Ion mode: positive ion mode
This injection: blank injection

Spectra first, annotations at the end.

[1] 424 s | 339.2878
HIGH at m/z 339.288 [C19H40NaO3+ (precursor)].
MID at m/z 57.070 [C4H9+],69.070 [C5H9+],91.890,95.086 [C7H11+],97.101 [C7H13+],109.101 [C8H13+],184.889.
LOW at m/z 71.086 [C5H11+],83.085 [C6H11+],85.101 [C6H13+],93.070 [C7H9+],96.919,107.983,114.078,139.112 [C9H15O+],183.955,286.751,321.279.
[2] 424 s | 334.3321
HIGH at m/z 57.070 [C4H9+],59.050 [C3H7O+],71.086 [C5H11+],85.101 [C6H13+].
MID at m/z 57.034 [C3H5O+],89.060,90.977,95.086 [C7H11+],99.117 [C7H15+],111.117 [C8H15+],117.091 [C6H13O2+],135.102 [C6H15O3+ (C13H29N lost)],151.097,158.964,218.852,226.952.
LOW at m/z 60.053,64.046,69.070 [C5H9+],80.948,109.102 [C8H13+].
[3] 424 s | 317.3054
HIGH at m/z 57.070 [C4H9+],59.050 [C3H7O+],71.086 [C5H11+],85.101 [C6H13+].
MID at m/z 80.948,90.977.
LOW at m/z 72.089,82.945,93.911,96.957,97.065 [C6H9O+],97.101 [C7H13+],101.060 [C5H9O2+],109.065,117.091 [C6H13O2+],135.102 [C6H15O3+ (C13H26 lost)],182.895,196.185,219.096,232.988,240.790,259.707.
[4] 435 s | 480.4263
HIGH at m/z 89.060,133.086.
MID at m/z 57.070 [C4H9+],69.070 [C5H9+],71.086 [C5H11+],85.101 [C6H13+],91.890.
LOW at m/z 54.898,63.034,86.044,111.117 [C8H15+],171.112,239.149 [C10H23O6+],260.198,360.313,370.694.
[5] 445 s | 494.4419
HIGH at m/z 57.070 [C4H9+],59.050 [C3H7O+],71.086 [C5H11+],85.101 [C6H13+].
MID at m/z 89.060,99.117 [C7H15+],117.091 [C6H13O2+],259.307.
LOW at m/z 57.034 [C3H5O+],110.956,282.034,318.962,342.802,375.199.
[6] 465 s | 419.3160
HIGH at m/z 71.086 [C5H11+],149.024 [C8H5O3+].
MID at m/z 57.070 [C4H9+],85.101 [C6H13+],150.027.
LOW at m/z 72.089,86.105,127.148,167.034.

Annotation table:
1 (339.2878): Ion C19H40NaO3+, likely [M+Na]+ of C19H40O3; structure open. This ion alone may not settle the call. Estimated probability 0.92.
2 (334.3321): Ion C19H44NO3+, likely [M+NH4]+ of C19H40O3; structure open. Estimated probability 0.95.
3 (317.3054): Ion C19H41O3+, likely [M+H]+ of C19H40O3; structure open. Likely class: Organooxygen compounds.
4 (480.4263): Ion C26H58NO6+, likely [M+NH4]+ of C26H54O6; structure open. Likely class: Organooxygen compounds.
Possible structures for C26H54O6 [M+NH4]+ (probability): 2-[2-[2-[2-(2-hexadecoxyethoxy)ethoxy]ethoxy]ethoxy]ethanol, CCCCCCCCCCCCCCCCOCCOCCOCCOCCOCCO 0.48; something else 0.52
5 (494.4419): Ion C27H60NO6+, likely [M+NH4]+ of C27H56O6; structure open. Likely class: Organooxygen compounds.
Possible structures for C27H56O6 [M+NH4]+ (probability): CCCCCCCCCCCCOCC(C)OCC(C)OCC(C)OCC(C)OCC(C)O (in silico) 0.19; CCCCCCCCCCCCOC(C)COC(C)COC(C)COC(C)COC(C)CO 0.12; something else 0.69
6 (419.3160): Ion C26H43O4+; neutral C26H42O4, RDBE 6; structure open.
